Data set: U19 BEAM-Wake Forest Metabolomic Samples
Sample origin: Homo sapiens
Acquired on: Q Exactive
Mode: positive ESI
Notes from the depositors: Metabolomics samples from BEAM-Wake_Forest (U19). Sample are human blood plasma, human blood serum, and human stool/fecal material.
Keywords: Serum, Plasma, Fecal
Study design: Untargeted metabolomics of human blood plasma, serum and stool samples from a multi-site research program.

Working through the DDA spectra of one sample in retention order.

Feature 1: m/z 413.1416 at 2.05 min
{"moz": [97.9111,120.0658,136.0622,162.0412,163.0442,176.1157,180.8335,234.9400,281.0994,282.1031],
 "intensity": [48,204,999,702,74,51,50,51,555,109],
 "label": ["","C4H10NO3+","C5H6N5+","C6H4N5O+","","","","","C10H13N6O4+",""]}
-> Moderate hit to N6-Threonylcarbamoyladenosine, CC(O)C(NC(=O)Nc1ncnc2c1ncn2C1OC(CO)C(O)C1O)C(=O)O; C15H20N6O8 as [M+H]+. The formula is firmer than the structure. Class: Nucleosides, nucleotides, and analogues > Purine nucleosides.

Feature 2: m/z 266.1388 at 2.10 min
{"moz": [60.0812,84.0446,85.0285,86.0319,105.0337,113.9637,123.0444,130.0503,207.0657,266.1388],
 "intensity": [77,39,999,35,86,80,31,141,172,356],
 "label": ["C3H10N+","","C4H5O2+","","C7H5O+","","C7H7O2+","","C11H11O4+ loss of C3H9N","C14H20NO4+ (precursor)"]}
-> Tentative: Benzoyl-carnitine (C14H20NO4, [M]+), C[N+](C)(C)CC(CC(=O)O)OC(=O)c1ccccc1, or a close isomer. Compound class: Benzene and substituted derivatives.

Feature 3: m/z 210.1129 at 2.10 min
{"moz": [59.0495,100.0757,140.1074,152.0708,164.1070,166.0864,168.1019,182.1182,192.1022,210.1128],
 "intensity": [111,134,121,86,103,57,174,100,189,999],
 "label": ["C3H7O+","C5H10NO+","C8H14NO+ loss of C3H2O2","C8H10NO2+ loss of C3H6O","C10H14NO+ loss of CH2O2","C9H12NO2+ loss of C2H4O","C9H14NO2+ loss of C2H2O","C10H16NO2+ loss of CO","C11H14NO2+ loss of H2O","C11H16NO3+ (precursor)"]}
-> Ion formula C11H16NO3+; adduct and structure open.

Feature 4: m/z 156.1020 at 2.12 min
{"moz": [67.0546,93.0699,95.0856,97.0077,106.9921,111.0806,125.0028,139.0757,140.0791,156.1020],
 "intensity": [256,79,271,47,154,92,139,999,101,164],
 "label": ["C5H7+ loss of C3H7NO2","C7H9+ loss of CH5NO2","C7H11+ loss of CH3NO2","","","C7H11O+ loss of CH3NO","","C8H11O2+ loss of NH3","","C8H14NO2+ (precursor)"]}
-> Ion formula C8H14NO2+; adduct and structure open.

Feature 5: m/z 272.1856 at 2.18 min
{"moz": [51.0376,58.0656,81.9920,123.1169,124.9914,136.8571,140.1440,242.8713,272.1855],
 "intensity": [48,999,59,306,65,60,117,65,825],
 "label": ["","C3H8N+","C3NO2+","C9H15+","","","C9H18N+","","C14H26NO4+ (precursor)"]}
-> C14H26NO4+; most likely C14H25NO4 as [M+H]+. No structure assigned. Likely class: Fatty Acyls.
Chance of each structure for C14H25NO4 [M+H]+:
COC(=O)CCC(=O)OC1CC(C)(C)NC(C)(C)C1 25%
CC1(C)CC(OC(=O)CCCC(=O)O)CC(C)(C)N1 23%
CC(CC(=O)OC1CC(C)(C)NC(C)(C)C1)C(=O)O 4%
other 48%

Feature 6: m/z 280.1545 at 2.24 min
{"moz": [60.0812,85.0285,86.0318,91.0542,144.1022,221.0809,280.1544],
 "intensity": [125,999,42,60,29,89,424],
 "label": ["C3H10N+ protonated trimethylamine","C4H5O2+ acylcarnitine marker","","C7H7+ benzyl/tropylium","C7H14NO2+","C12H13O4+ loss of C3H9N","C15H22NO4+ (precursor)"]}
-> [M]+ of Phenylacetyl-carnitine (C15H22NO4); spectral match. C[N+](C)(C)CC(CC(=O)O)OC(=O)Cc1ccccc1

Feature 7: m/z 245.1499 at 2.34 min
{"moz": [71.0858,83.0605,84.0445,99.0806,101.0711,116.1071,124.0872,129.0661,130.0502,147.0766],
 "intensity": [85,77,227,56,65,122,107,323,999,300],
 "label": ["C5H11+","C4H7N2+","C4H6NO+","C6H11O+","C4H9N2O+","C6H14NO+","","C5H9N2O2+","C5H8NO3+","C5H11N2O3+ loss of C6H10O"]}
-> C11H20N2O4, [M+H]+, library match (level 2). SMILES CCCCCC(=O)NC(CCC(N)=O)C(=O)O

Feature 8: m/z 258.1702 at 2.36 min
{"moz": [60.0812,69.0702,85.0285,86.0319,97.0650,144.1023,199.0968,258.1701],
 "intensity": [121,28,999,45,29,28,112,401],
 "label": ["C3H10N+","","C4H5O2+","","","","C10H15O4+ loss of C3H9N","C13H24NO4+ (precursor)"]}
-> [M+H]+ of CAR 6:1, C13H23NO4 (rule-based lipid annotation).

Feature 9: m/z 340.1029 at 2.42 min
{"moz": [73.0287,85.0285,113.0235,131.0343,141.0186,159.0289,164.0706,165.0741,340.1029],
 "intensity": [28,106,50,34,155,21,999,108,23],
 "label": ["","C4H5O2+","C5H5O3+","","C6H5O4+","","C9H10NO2+","","C15H18NO8+ (precursor)"]}
-> Ion formula C15H18NO8+; adduct and structure open. Likely class: Organooxygen compounds.

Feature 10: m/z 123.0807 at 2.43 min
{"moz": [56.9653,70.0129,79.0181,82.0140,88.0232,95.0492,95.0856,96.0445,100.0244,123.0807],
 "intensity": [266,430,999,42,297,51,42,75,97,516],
 "label": ["","","C5H3O+ loss of C3H8","","","C6H7O+ loss of C2H4","C7H11+ loss of CO","","","C8H11O+ (precursor)"]}
-> C8H11O+; most likely C8H10O as [M+H]+. No structure assigned.

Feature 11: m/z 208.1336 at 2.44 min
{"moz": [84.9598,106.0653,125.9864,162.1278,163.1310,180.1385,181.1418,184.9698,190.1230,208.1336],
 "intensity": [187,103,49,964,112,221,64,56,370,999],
 "label": ["","C7H8N+","","C11H16N+ loss of CH2O2","","C11H18NO+ loss of CO","","","C12H16NO+ loss of H2O","C12H18NO2+ (precursor)"]}
-> Ion formula C12H18NO2+; adduct and structure open. Likely class: Pyridines and derivatives.

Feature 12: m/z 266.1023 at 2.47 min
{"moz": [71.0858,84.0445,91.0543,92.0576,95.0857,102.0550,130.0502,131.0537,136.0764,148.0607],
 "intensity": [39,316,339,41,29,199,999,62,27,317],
 "label": ["","C4H6NO+","C7H7+ benzyl/tropylium","","","C4H8NO2+","C5H8NO3+","","","C5H10NO4+"]}
-> C13H15NO5, seen as [M+H]+. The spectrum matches N-Phenylacetylglutamic acid, C(CC(NC(=O)Cc1ccccc1)C(=O)O)C(=O)O (MSI level 2). A positional isomer or stereoisomer could give the same spectrum. (Organic acids and derivatives / Carboxylic acids and derivatives)

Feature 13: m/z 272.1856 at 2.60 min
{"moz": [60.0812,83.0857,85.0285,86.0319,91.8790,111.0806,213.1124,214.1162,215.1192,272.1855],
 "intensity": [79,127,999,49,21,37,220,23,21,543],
 "label": ["C3H10N+","C6H11+","C4H5O2+","","","","C11H17O4+ loss of C3H9N","","","C14H26NO4+ (precursor)"]}
-> CAR 7:1, C14H25NO4, [M+H]+; acylcarnitine by its class-specific fragments.

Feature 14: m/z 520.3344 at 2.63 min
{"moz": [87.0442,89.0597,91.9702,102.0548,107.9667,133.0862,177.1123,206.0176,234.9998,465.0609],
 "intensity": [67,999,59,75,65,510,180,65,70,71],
 "label": ["C4H7O2+","C4H9O2+","","","","C6H13O3+","C8H17O4+","","",""]}
-> undecaethylene glycol, OCCOCCOCCOCCOCCOCCOCCOCCOCCOCCOCCO; C22H46O12, [M+NH4]+. No standard was run. Likely class: Organooxygen compounds.
Chance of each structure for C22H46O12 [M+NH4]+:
undecaethylene glycol, OCCOCCOCCOCCOCCOCCOCCOCCOCCOCCOCCO 94%
other 6%

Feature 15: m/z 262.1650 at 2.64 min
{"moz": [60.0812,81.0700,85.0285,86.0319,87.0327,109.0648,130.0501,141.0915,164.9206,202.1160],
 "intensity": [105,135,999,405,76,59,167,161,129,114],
 "label": ["C3H10N+","C6H9+","C4H5O2+","","","C7H9O+","C5H8NO3+","C8H13O2+","",""]}
-> [M+H]+ of CAR 5:0;O, C12H23NO5 (rule-based lipid annotation).

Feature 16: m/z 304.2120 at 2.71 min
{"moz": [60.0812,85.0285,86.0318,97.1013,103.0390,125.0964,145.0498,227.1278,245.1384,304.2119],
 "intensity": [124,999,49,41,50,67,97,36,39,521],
 "label": ["C3H10N+","C4H5O2+","","C7H13+","C4H7O3+","C8H13O+","C6H9O4+","","","C15H30NO5+ (precursor)"]}
-> CAR 8:0;O, C15H29NO5, [M+H]+; acylcarnitine by its class-specific fragments.

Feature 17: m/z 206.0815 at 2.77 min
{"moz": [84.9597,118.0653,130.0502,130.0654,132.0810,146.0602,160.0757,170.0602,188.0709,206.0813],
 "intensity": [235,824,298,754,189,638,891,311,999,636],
 "label": ["","C8H8N+ loss of C3H4O3","","C9H8N+ indolylmethyl (quinolinium)","C9H10N+ loss of C2H2O3","C9H8NO+ loss of C2H4O2","C10H10NO+ loss of CH2O2","C11H8NO+ loss of 2 H2O","C11H10NO2+ loss of H2O","C11H12NO3+ (precursor)"]}
-> C11H11NO3, seen as [M+H]+. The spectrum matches Indolelactic acid, O=C(O)C(O)Cc1c[nH]c2ccccc12 (MSI level 2). (Organoheterocyclic compounds / Indoles and derivatives)

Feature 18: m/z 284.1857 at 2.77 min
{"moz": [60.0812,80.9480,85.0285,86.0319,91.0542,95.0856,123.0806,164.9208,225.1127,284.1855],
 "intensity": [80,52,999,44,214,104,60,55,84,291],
 "label": ["C3H10N+","","C4H5O2+","","C7H7+","C7H11+","C8H11O+","","C12H17O4+ loss of C3H9N","C15H26NO4+ (precursor)"]}
-> Level 3: CAR 8:2 | C15H25NO4 | [M+H]+.

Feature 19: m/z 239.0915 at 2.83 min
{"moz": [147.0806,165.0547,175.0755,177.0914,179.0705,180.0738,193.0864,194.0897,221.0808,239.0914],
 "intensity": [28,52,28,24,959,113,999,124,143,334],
 "label": ["","C9H9O3+ loss of C3H6O2","","","C10H11O3+ loss of C2H4O2","","C11H13O3+ loss of CH2O2","","C12H13O4+ loss of H2O","C12H15O5+ (precursor)"]}
-> C12H15O5+; most likely C12H14O5 as [M+H]+. No structure assigned.
Chance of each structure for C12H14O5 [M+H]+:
3-carboxy-4-methyl-5-propylene-2-furanpropanoic acid, CC=Cc1oc(CCC(=O)O)c(C(=O)O)c1C 40%
3,4-dimethyl-5-carboxyethyl-2-furanacrylic acid, Cc1c(C=CC(=O)O)oc(CCC(=O)O)c1C 5%
other 55%

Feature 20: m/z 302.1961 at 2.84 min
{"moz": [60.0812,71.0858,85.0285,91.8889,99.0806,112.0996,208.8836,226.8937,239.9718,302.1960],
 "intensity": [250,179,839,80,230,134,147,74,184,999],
 "label": ["C3H10N+","C5H11+","C4H5O2+","","C6H11O+","","","","","C15H28NO5+ (precursor)"]}
-> Level 3: CAR 8:1;O | C15H27NO5 | [M+H]+.

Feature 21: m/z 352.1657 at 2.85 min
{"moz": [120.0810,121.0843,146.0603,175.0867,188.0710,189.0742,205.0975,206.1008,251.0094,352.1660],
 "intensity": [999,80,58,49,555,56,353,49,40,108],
 "label": ["C8H10N+ phenylalanine immonium","","C9H8NO+","C10H11N2O+","C11H10NO2+","","C11H13N2O2+","","","C20H22N3O3+ (precursor)"]}
-> Neutral formula C20H21N3O3 ([M+H]+); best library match H-phe-trp-oh, SMILES NC(Cc1ccccc1)C(=O)NC(Cc1c[nH]c2ccccc12)C(=O)O. Belongs to Carboxylic acids and derivatives.

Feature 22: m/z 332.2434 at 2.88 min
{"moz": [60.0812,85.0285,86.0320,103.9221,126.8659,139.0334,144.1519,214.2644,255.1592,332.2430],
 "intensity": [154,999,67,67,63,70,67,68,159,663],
 "label": ["C3H10N+","C4H5O2+","","","","","","","C14H23O4+ loss of C3H11NO","C17H34NO5+ (precursor)"]}
-> acylcarnitine; CAR 10:0;O; C17H33NO5; [M+H]+.

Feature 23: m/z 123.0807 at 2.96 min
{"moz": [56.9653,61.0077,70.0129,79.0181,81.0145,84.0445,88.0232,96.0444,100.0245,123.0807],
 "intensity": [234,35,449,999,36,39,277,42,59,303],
 "label": ["","","","C5H3O+ loss of C3H8","","","","","","C8H11O+ (precursor)"]}
-> C8H11O+; most likely C8H10O as [M+H]+. No structure assigned.

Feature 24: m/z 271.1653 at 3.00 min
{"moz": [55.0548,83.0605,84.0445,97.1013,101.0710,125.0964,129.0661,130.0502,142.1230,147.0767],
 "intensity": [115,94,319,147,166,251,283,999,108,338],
 "label": ["C4H7+","C4H7N2+","C4H6NO+","C7H13+","C4H9N2O+","C8H13O+","C5H9N2O2+","C5H8NO3+","C8H16NO+","C5H11N2O3+"]}
-> C13H23N2O4+; most likely C13H22N2O4 as [M+H]+. No structure assigned. Likely class: Carboxylic acids and derivatives.

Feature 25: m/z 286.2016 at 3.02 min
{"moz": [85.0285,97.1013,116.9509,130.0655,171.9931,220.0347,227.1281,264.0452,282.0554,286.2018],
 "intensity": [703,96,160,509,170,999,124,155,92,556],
 "label": ["C4H5O2+","C7H13+","","C9H8N+","","","C12H19O4+ loss of C3H9N","","","C15H28NO4+ (precursor)"]}
-> Level 3: CAR 8:1 | C15H27NO4 | [M+H]+.

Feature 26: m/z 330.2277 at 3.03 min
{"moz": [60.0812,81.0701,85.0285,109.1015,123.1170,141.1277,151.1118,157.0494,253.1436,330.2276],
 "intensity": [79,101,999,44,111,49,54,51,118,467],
 "label": ["C3H10N+","C6H9+","C4H5O2+","C8H13+","C9H15+","C9H17O+","C10H15O+","C7H9O4+","C14H21O4+ loss of C3H11NO","C17H32NO5+ (precursor)"]}
-> Lipid: CAR 10:1;O (C17H31NO5, [M+H]+).

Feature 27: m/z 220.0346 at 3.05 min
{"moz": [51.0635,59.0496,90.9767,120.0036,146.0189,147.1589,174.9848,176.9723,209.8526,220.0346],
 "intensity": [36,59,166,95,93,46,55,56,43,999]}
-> Unknown.

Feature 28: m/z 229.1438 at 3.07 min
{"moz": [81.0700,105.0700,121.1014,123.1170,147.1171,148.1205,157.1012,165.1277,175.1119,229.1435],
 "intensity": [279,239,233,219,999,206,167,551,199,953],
 "label": ["C6H9+","C8H9+","C9H13+","C9H15+","C11H15+ loss of CH6O4","","C12H13+ loss of H8O4","C11H17O+ loss of CH2O2 + H2O","C12H15O+ loss of 3 H2O","C12H21O4+ (precursor)"]}
-> [M+H]+ of C12H20O4. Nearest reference: FA 12:2;O2; the fit is partial. Belongs to fatty acid.

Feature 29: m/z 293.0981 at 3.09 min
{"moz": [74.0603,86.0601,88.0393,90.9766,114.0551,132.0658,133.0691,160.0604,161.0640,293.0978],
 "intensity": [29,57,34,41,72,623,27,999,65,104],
 "label": ["C3H8NO+","C4H8NO+","C3H6NO2+","","C5H8NO2+","C5H10NO3+","","C6H10NO4+","","C10H17N2O8+ (precursor)"]}
-> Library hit: EDTA; C10H16N2O8; [M+H]+; O=C(O)CN(CCN(CC(=O)O)CC(=O)O)CC(=O)O. Class: Carboxylic acids and derivatives.

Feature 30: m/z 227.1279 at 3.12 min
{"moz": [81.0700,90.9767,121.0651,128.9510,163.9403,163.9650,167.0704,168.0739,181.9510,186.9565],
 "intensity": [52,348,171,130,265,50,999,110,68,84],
 "label": ["C6H9+","","C8H9O+","","","","C9H11O3+ loss of C3H8O","","",""]}
-> C12H19O4+; most likely C12H18O4 as [M+H]+. No structure assigned.

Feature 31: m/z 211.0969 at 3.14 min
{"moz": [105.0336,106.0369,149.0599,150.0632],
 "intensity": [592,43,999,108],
 "label": ["C7H5O+","","C9H9O2+ loss of C2H6O2",""]}
-> C11H15O4+; most likely C11H14O4 as [M+H]+. No structure assigned. Likely class: Benzene and substituted derivatives.
Chance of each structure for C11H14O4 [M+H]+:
2-(2-Hydroxyethoxy)ethyl benzoate, O=C(OCCOCCO)c1ccccc1 60%
other 40%

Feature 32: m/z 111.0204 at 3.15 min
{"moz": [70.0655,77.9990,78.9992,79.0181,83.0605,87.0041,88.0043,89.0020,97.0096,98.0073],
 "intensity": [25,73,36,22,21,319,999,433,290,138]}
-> No confident match or formula.

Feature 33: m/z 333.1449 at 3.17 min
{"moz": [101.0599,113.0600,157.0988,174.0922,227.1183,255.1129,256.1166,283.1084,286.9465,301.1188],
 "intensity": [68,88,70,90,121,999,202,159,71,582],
 "label": ["C5H9O2+","C6H9O2+","","C11H12NO+","C14H15N2O+","C15H15N2O2+ loss of C2H6O3","","C16H15N2O3+ loss of CH6O2","","C16H17N2O4+ loss of CH4O"]}
-> C17H21N2O5+; most likely C17H20N2O5 as [M+H]+. No structure assigned.

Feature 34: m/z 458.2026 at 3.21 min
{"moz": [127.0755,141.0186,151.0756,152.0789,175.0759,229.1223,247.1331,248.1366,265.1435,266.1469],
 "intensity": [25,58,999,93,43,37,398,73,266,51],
 "label": ["","C6H5O4+","C9H11O2+","","C11H11O2+","","C15H19O3+","","C15H21O4+",""]}
-> C21H32NO10+; most likely C21H28O10 as [M+NH4]+. No structure assigned. Likely class: Organooxygen compounds.
Chance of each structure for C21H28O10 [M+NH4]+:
gamma-CEHC glucuronide, Cc1c(OC2OC(C(=O)O)C(O)C(O)C2O)cc2c(c1C)OC(C)(CCC(=O)O)CC2 45%
other 55%

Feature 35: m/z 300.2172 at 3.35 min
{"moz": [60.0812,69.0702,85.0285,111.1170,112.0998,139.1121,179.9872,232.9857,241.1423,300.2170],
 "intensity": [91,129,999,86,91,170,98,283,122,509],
 "label": ["C3H10N+","C5H9+","C4H5O2+","C8H15+","","C9H15O+","","","","C16H30NO4+ (precursor)"]}
-> Level 3: CAR 9:1 | C16H29NO4 | [M+H]+.

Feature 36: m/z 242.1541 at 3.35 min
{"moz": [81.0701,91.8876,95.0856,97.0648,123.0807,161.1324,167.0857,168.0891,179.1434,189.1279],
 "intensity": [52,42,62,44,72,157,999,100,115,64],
 "label": ["C6H9+","","C7H11+","C6H9O+","C8H11O+","C12H17+ loss of C4H3NO","C13H11+ loss of C3H9NO","","","C13H17O+ loss of C3H3N"]}
-> Ion formula C16H20NO+; adduct and structure open. Likely class: Benzene and substituted derivatives.

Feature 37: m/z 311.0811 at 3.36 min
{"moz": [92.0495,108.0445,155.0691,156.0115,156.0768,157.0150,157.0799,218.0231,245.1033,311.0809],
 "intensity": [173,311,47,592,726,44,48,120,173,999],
 "label": ["C6H6N+","C6H6NO+","","C6H6NO2S+","C6H10N3O2+","","","C6H8N3O4S+ loss of C6H7N","C12H13N4O2+ loss of H2O2S","C12H15N4O4S+ (precursor)"]}
-> [M+H]+ of Sulfadimethoxine (C12H14N4O4S); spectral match. COc1cc(NS(=O)(=O)c2ccc(N)cc2)nc(OC)n1 The spectrum does not separate it from Sulfadoxine (COc1ncnc(NS(=O)(=O)c2ccc(N)cc2)c1OC). Class: Benzene and substituted derivatives.

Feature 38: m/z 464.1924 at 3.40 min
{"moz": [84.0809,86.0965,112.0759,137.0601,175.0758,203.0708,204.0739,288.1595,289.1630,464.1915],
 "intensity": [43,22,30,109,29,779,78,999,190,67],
 "label": ["C5H10N+","","","C8H9O2+","","C12H11O3+","","C17H22NO3+","","C23H30NO9+ (precursor)"]}
-> C23H30NO9+; most likely C23H29NO9 as [M+H]+. No structure assigned. Likely class: Organooxygen compounds.
Chance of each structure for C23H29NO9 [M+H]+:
COc1cc(C=CC=CC(=O)N2CCCCC2)ccc1OC1OC(C(=O)O)C(O)C(O)C1O (in silico) 21%
COc1ccc(C=CC=CC(=O)N2CCCCC2)cc1OC1OC(C(=O)O)C(O)C(O)C1O (in silico) 3%
other 76%
